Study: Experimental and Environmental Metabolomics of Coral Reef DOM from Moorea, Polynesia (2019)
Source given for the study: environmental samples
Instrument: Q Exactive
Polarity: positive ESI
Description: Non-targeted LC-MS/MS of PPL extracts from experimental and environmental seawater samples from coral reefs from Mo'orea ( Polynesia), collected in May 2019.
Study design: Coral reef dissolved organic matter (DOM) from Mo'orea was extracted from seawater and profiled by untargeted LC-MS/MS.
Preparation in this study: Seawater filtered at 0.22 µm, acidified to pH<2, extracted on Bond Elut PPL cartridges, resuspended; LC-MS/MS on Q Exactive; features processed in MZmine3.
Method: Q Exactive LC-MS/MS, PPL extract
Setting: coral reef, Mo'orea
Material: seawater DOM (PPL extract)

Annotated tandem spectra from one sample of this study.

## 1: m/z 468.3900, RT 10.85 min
strong (>30%): 89.0599 85.1014 [C6H13+]
medium (5-30%): 229.2166 [C14H29O2+] 131.1069 [C7H15O2+] 273.2428 133.0861 117.0547 [C5H9O3+] 87.0443 [C4H7O2+] 177.1124 141.1639 [C10H21+] 83.0858 [C6H11+] 451.3641 [C24H51O7+ (loss of NH3)] 185.1902 [C12H25O+] 99.1170 [C7H15+] 117.0911 [C6H13O2+]
weak (<5%): 103.0755 [C5H11O2+] 287.2586 87.0807
Best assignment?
Ion C24H54NO7+, likely [M+NH4]+ of C24H50O7; structure open.

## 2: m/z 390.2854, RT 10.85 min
strong (>30%): 111.0442 [C6H7O2+] 161.0811 [C7H13O4+] 129.0547 [C6H9O3+] 143.0705 [C7H11O3+] 115.0755 [C6H11O2+]
medium (5-30%): 139.1119 [C9H15O+] 101.0599 [C5H9O2+] 163.1483 [C12H19+] 171.1382 [C10H19O2+] 181.1589 [C12H21O+] 83.0494 [C5H7O+] 147.0654 [C6H11O4+] 213.1851 [C13H25O2+ (loss of C7H15NO4)] 193.1225 [C12H17O2+ (loss of C8H23NO4)] 97.0649 [C6H9O+] 121.1013 [C9H13+] 81.0702 [C6H9+] 225.1486
What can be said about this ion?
Ion C20H40NO6+, likely [M+NH4]+ of C20H36O6; structure open.

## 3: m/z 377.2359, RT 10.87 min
strong (>30%): 119.0163 [C4H7O2S+] 105.0007 [C3H5O2S+]
medium (5-30%): 85.1014 [C6H13+] 87.0443 [C4H7O2+] 191.0375 [C7H11O4S+ (loss of C12H26O)] 77.0059 [C2H5OS+] 137.0269 [C4H9O3S+]
Which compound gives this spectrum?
Ion C19H37O5S+, likely [M+H]+ of C19H36O5S; structure open.

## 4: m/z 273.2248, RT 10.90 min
strong (>30%): 273.2250 [precursor]
medium (5-30%): 83.0858 [C6H11+ (loss of C10H22OS)] 97.1013 [C7H13+ (loss of C9H20OS)] 77.0059 [C2H5OS+ (loss of C14H28)] 87.0265 [C4H7S+ (loss of C12H26O)]
weak (<5%): 95.0856 [C7H11+ (loss of C9H22OS)] 111.1170 [C8H15+ (loss of C8H18OS)] 81.0701 [C6H9+ (loss of C10H24OS)] 91.0213 [C3H7OS+ (loss of C13H26)] 85.1014 [C6H13+ (loss of C10H20OS)] 109.1013 [C8H13+ (loss of C8H20OS)] 115.0577 [C6H11S+ (loss of C10H22O)] 101.0421 [C5H9S+ (loss of C11H24O)] 189.1310 [C10H21OS+ (loss of C6H12)] 175.1153 [C9H19OS+ (loss of C7H14)] 255.2141 [C16H31S+ (loss of H2O)] 129.0734 [C7H13S+ (loss of C9H20O)] 105.0370 [C4H9OS+ (loss of C12H24)]
What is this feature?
Ion C16H33OS+, likely [M+H]+ of C16H32OS; structure open.

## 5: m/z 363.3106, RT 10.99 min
strong (>30%): 89.0599 133.0861
medium (5-30%): 195.1230 [C8H19O5+ (loss of C12H24)] 85.1014 [C6H13+] 177.1126 107.0706 [C4H11O3+] 363.3159 151.0968 [C6H15O4+]
weak (<5%): 251.0470
What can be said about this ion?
The ion is C20H43O5+.

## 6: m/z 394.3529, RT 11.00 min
strong (>30%): 89.0599 85.1014 [C6H13+]
medium (5-30%): 195.1229 [C8H19O5+ (loss of C13H29N)] 133.0860 377.3273 [C21H45O5+ (loss of NH3)] 131.0704 [C6H11O3+] 229.2165 131.1068 [C7H15O2+] 87.0443 [C4H7O2+] 117.0547 [C5H9O3+]
weak (<5%): 83.0858 [C6H11+] 177.1124 107.0704 151.0967
Best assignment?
Ion C21H48NO5+, likely [M+NH4]+ of C21H44O5; structure open. Class: Organooxygen compounds.
Ranked candidates for C21H44O5 [M+NH4]+: 2-[2-[2-(2-tridecoxyethoxy)ethoxy]ethoxy]ethanol, CCCCCCCCCCCCCOCCOCCOCCOCCO 39%; 2-[2-[2-[2-(11-methyldodecoxy)ethoxy]ethoxy]ethoxy]ethanol, CC(C)CCCCCCCCCCOCCOCCOCCOCCO 11%; CCCCCCCCCC(C)CCOCCOCCOCCOCCO (in silico) 3%; something else 47%

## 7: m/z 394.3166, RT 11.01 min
strong (>30%): 89.0598 [C4H9O2+] 85.1013 [C6H13+]
medium (5-30%): 131.0703 [C6H11O3+] 117.0546 [C5H9O3+] 229.2163 [C14H29O2+ (loss of C6H15NO4)] 131.1067 [C7H15O2+] 87.0442 [C4H7O2+] 195.1227 [C8H19O5+ (loss of C12H25NO)] 83.0857 [C6H11+] 287.2582 [C17H35O3+ (loss of C3H9NO3)] 133.0859 [C6H13O3+]
weak (<5%): 377.3267 147.1016 [C7H15O3+] 243.2320
Best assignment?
Ion C20H44NO6+, likely [M+NH4]+ of C20H40O6; structure open. Class: Carboxylic acids and derivatives.

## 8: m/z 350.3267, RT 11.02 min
strong (>30%): 151.0967 [C6H15O4+ (loss of C13H29N)] 89.0599 85.1014 [C6H13+]
medium (5-30%): 133.0861 333.3004 [C19H41O4+ (loss of NH3)] 117.0547 [C5H9O3+] 234.1573 309.2251 107.0704 [C4H11O3+]
weak (<5%): 131.0705
Identity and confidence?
Ion C19H44NO4+, likely [M+NH4]+ of C19H40O4; structure open. Class: Organooxygen compounds.
Ranked candidates for C19H40O4 [M+NH4]+: 2-[2-(2-tridecoxyethoxy)ethoxy]ethanol, CCCCCCCCCCCCCOCCOCCOCCO 48%; something else 52%

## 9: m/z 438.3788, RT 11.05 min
strong (>30%): 89.0599 85.1014 [C6H13+] 117.0547 [C5H9O3+]
medium (5-30%): 133.0861 229.2166 [C14H29O2+] 223.1179 [C9H19O6+] 239.1492 [C10H23O6+ (loss of C13H29N)] 131.1069 [C7H15O2+] 421.3565 287.2585 87.0443 [C4H7O2+] 141.1640 [C10H21+] 243.2322 99.1170 [C7H15+] 83.0858 [C6H11+] 103.0754 [C5H11O2+] 161.0811 [C7H13O4+] 199.2060 [C13H27O+]
Identity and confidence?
Ion C23H52NO6+, likely [M+NH4]+ of C23H48O6; structure open.
Ranked candidates for C23H48O6 [M+NH4]+: 2-[2-[2-[2-(2-tridecoxyethoxy)ethoxy]ethoxy]ethoxy]ethanol, CCCCCCCCCCCCCOCCOCCOCCOCCOCCO 30%; something else 70%

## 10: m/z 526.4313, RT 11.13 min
strong (>30%): 89.0599 133.0860 327.2018 [C14H31O8+ (loss of C13H29N)]
medium (5-30%): 177.1123
weak (<5%): 239.1489 [C10H23O6+] 85.1013 283.1757 87.0442
What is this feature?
Ion C27H60NO8+, likely [M+NH4]+ of C27H56O8; structure open. Class: Organooxygen compounds.
Ranked candidates for C27H56O8 [M+NH4]+: CCCCCCCCCCCCCOCCOCCOCCOCCOCCOCCOCCO 19%; CCCCCCCCCCCC(C)OCCOCCOCCOCCOCCOCCOCCO (in silico) 10%; something else 71%

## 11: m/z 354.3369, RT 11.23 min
strong (>30%): 97.1013 [C7H13+] 83.0858 [C6H11+] 95.0857 [C7H11+] 81.0702 [C6H9+] 111.1170 [C8H15+] 109.1014 [C8H13+] 319.3000 [C22H39O+ (loss of H2O + NH3)] 313.2572
medium (5-30%): 85.1014 [C6H13+] 123.1170 [C9H15+] 337.3109 [C22H41O2+ (loss of NH3)] 125.1326 [C9H17+] 121.1015 [C9H13+] 301.2896 147.1172 309.3151 155.1434 149.1329 [C11H17+]
Identity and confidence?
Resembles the [M+H]+ spectrum of a known compound (NCCCCCCCCCCCCCCCC(=O)C1CCCCC1, m/z 338.3417); the precursor differs by +O. 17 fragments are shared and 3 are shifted. That gives C22H43NO2 ([M+H]+). Treat the relationship as a lead only.

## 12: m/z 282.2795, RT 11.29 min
strong (>30%): 282.2792 [precursor] 97.1013 [C7H13+ (loss of C11H23NO)] 83.0858 [C6H11+ (loss of C12H25NO)] 247.2423 [C18H31+ (loss of H2O + NH3)] 95.0857 [C7H11+ (loss of C11H25NO)] 265.2530 [C18H33O+ (loss of NH3)] 135.1170 [C10H15+ (loss of C8H21NO)]
medium (5-30%): 81.0702 [C6H9+] 111.1170 [C8H15+ (loss of C10H21NO)] 121.1013 [C9H13+ (loss of C9H23NO)] 109.1013 [C8H13+ (loss of C10H23NO)] 149.1327 [C11H17+ (loss of C7H19NO)] 114.0915 [C6H12NO+ (loss of C12H24)] 100.0758 [C5H10NO+ (loss of C13H26)] 97.0650 [C6H9O+ (loss of C12H27N)] 111.0805 [C7H11O+ (loss of C11H25N)] 107.0856 [C8H11+ (loss of C10H25NO)] 128.1071 [C7H14NO+ (loss of C11H22)]
Identity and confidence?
The ion is C18H36NO+.

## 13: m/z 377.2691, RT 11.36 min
strong (>30%): 345.2430 [C22H33O3+ (loss of CH4O)] 231.1591 [C12H23O4+ (loss of C11H14)] 289.2165 [C19H29O2+ (loss of C4H8O2)] 191.1067 [C12H15O2+ (loss of C11H22O2)] 261.1852 [C17H25O2+ (loss of C6H12O2)] 377.2670 [precursor] 135.1170 [C10H15+]
medium (5-30%): 153.1274 [C10H17O+] 95.0858 [C7H11+] 203.1433 [C14H19O+ (loss of C9H18O3)] 107.0856 [C8H11+] 163.0757 [C10H11O2+] 81.0702 [C6H9+] 163.1118 [C11H15O+] 97.0648 [C6H9O+] 93.0701 [C7H9+] 85.0649 [C5H9O+] 79.0546 [C6H7+]
Annotation?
The ion is C23H37O4+.

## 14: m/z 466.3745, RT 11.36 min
strong (>30%): 89.0598 117.0547 [C5H9O3+] 85.1014 [C6H13+]
medium (5-30%): 131.1068 [C7H15O2+] 257.2477 [C16H33O2+] 131.0704 [C6H11O3+] 87.0442 [C4H7O2+] 97.1012 [C7H13+] 133.0860 111.1169 [C8H15+] 466.3745 [precursor] 87.0806 [C5H11O+] 315.2893 [C19H39O3+ (loss of C5H13NO4)] 99.1172 [C7H15+] 301.2747 [C18H37O3+ (loss of C6H15NO4)]
weak (<5%): 83.0858 [C6H11+] 103.0755 [C5H11O2+] 117.0910 [C6H13O2+]
Annotation?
Ion formula probably C24H52NO7+.
Ranked candidates for C24H48O7 [M+NH4]+: CCCCCCCCCCCCOCCOCCOCCOCCOCCOCC=O (in silico) 13%; something else 87%

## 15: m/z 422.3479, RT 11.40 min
strong (>30%): 89.0598 117.0547 [C5H9O3+] 85.1014 [C6H13+]
medium (5-30%): 349.2570 271.2634 [C17H35O2+ (loss of C5H13NO4)] 131.0705 [C6H11O3+] 131.1067 [C7H15O2+] 87.0806 [C5H11O+] 103.0754 [C5H11O2+] 257.2481 [C16H33O2+ (loss of C6H15NO4)] 87.0442 [C4H7O2+] 97.1013 [C7H13+] 111.1168 [C8H15+] 315.2894 [C19H39O3+ (loss of C3H9NO3)] 99.1170 [C7H15+] 83.0857 [C6H11+]
weak (<5%): 147.1019 [C7H15O3+] 135.0650 [C5H11O4+]
Annotation?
Ion C22H48NO6+, likely [M+NH4]+ of C22H44O6; structure open.
Ranked candidates for C22H44O6 [M+NH4]+: 3-[2-[2-(2-tridecoxyethoxy)ethoxy]ethoxy]propanoic acid, CCCCCCCCCCCCCOCCOCCOCCOCCC(=O)O 8%; methyl 2-[2-[2-(2-tridecoxyethoxy)ethoxy]ethoxy]acetate, CCCCCCCCCCCCCOCCOCCOCCOCC(=O)OC 5%; something else 87%

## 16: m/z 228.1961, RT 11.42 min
strong (>30%): 95.0856 [C7H11+ (loss of C6H15NO2)] 175.1483 [C13H19+ (loss of 2 H2O + NH3)] 109.1013 [C8H13+ (loss of C5H13NO2)] 81.0701 [C6H9+ (loss of C7H17NO2)] 83.0857 [C6H11+ (loss of C7H15NO2)] 193.1589 [C13H21O+ (loss of H2O + NH3)]
medium (5-30%): 97.1013 [C7H13+ (loss of C6H13NO2)] 133.1013 [C10H13+ (loss of C3H13NO2)] 119.0857 [C9H11+ (loss of C4H15NO2)] 228.1964 [precursor] 147.1169 [C11H15+ (loss of C2H11NO2)] 151.1483 [C11H19+ (loss of C2H7NO2)] 111.0806 [C7H11O+ (loss of C6H15NO)] 93.0700 [C7H9+ (loss of C6H17NO2)] 211.1694 [C13H23O2+ (loss of NH3)] 137.0963 149.1326 [C11H17+ (loss of C2H9NO2)] 97.0650 [C6H9O+ (loss of C7H17NO)]
Identity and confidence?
The ion is C13H26NO2+.

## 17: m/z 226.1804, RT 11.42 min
strong (>30%): 173.1327 [C13H17+ (loss of 2 H2O + NH3)] 81.0701 [C6H9+ (loss of C7H15NO2)] 95.0856 [C7H11+ (loss of C6H13NO2)] 107.0856 [C8H11+ (loss of C5H13NO2)] 226.1804 [precursor] 131.0856 [C10H11+ (loss of C3H13NO2)] 93.0700 [C7H9+ (loss of C6H15NO2)] 163.1483 [C12H19+ (loss of CH5NO2)] 191.1431 [C13H19O+ (loss of H2O + NH3)]
medium (5-30%): 209.1539 [C13H21O2+ (loss of NH3)] 149.1326 [C11H17+ (loss of C2H7NO2)] 121.1013 [C9H13+ (loss of C4H11NO2)] 79.0545 [C6H7+ (loss of C7H17NO2)] 147.1169 [C11H15+ (loss of C2H9NO2)] 83.0857 [C6H11+ (loss of C7H13NO2)] 91.0543 [C7H7+ (loss of C6H17NO2)] 109.1013 [C8H13+ (loss of C5H11NO2)] 97.0649 [C6H9O+ (loss of C7H15NO)]
Annotation?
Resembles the [M+H-H2O]+ spectrum of Brassylic acid (O=C(O)CCCCCCCCCCCC(=O)O, m/z 227.1642); the precursor differs by +HN -O. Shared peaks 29, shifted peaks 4. Ion formula C13H24NO2+. Reads as O replaced by NH (such as acid to amide). The scaffold is a hypothesis.

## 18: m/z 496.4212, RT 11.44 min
strong (>30%): 89.0598 133.0860
medium (5-30%): 283.1754 [C12H27O7+] 479.3946 [C26H55O7+ (loss of NH3)] 85.1013 [C6H13+] 177.1123 285.2792
weak (<5%): 97.1015 [C7H13+] 83.0858 195.1226 111.1167
Annotation?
Ion C26H58NO7+, likely [M+NH4]+ of C26H54O7; structure open.
Ranked candidates for C26H54O7 [M+NH4]+: 3,6,9,12,15,18-Hexaoxadotriacontan-1-ol, CCCCCCCCCCCCCCOCCOCCOCCOCCOCCOCCO 57%; something else 43%

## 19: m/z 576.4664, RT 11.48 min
strong (>30%): 105.0006 [C3H5O2S+]
medium (5-30%): 85.1014 [C6H13+] 345.2102 531.4089 [C30H59O5S+ (loss of C2H7N)] 97.1013 [C7H13+] 111.1170 [C8H15+] 273.1887 [C15H29O2S+] 291.1991 [C15H31O3S+]
weak (<5%): 123.0109 [C3H7O3S+] 83.0856 [C6H11+] 77.0057 [C2H5OS+]
Identity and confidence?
The ion is C32H66NO5S+.

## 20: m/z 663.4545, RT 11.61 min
strong (>30%): 495.2665 [C30H40O4P+ (loss of C12H24)] 439.2037 [C26H32O4P+] 551.3296 [C34H48O4P+ (loss of C8H16)] 383.1414 [C22H24O4P+]
medium (5-30%): 607.3928 [C38H56O4P+ (loss of C4H8)] 327.0787 663.4537 [precursor]
Best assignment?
[M+H]+, C42H63O4P, CC(C)(C)c1ccc(OP(=O)(Oc2ccc(C(C)(C)C)cc2C(C)(C)C)Oc2ccc(C(C)(C)C)cc2C(C)(C)C)c(C(C)(C)C)c1, Tris(2,4-di-tert-butylphenyl)phosphate [level 2]
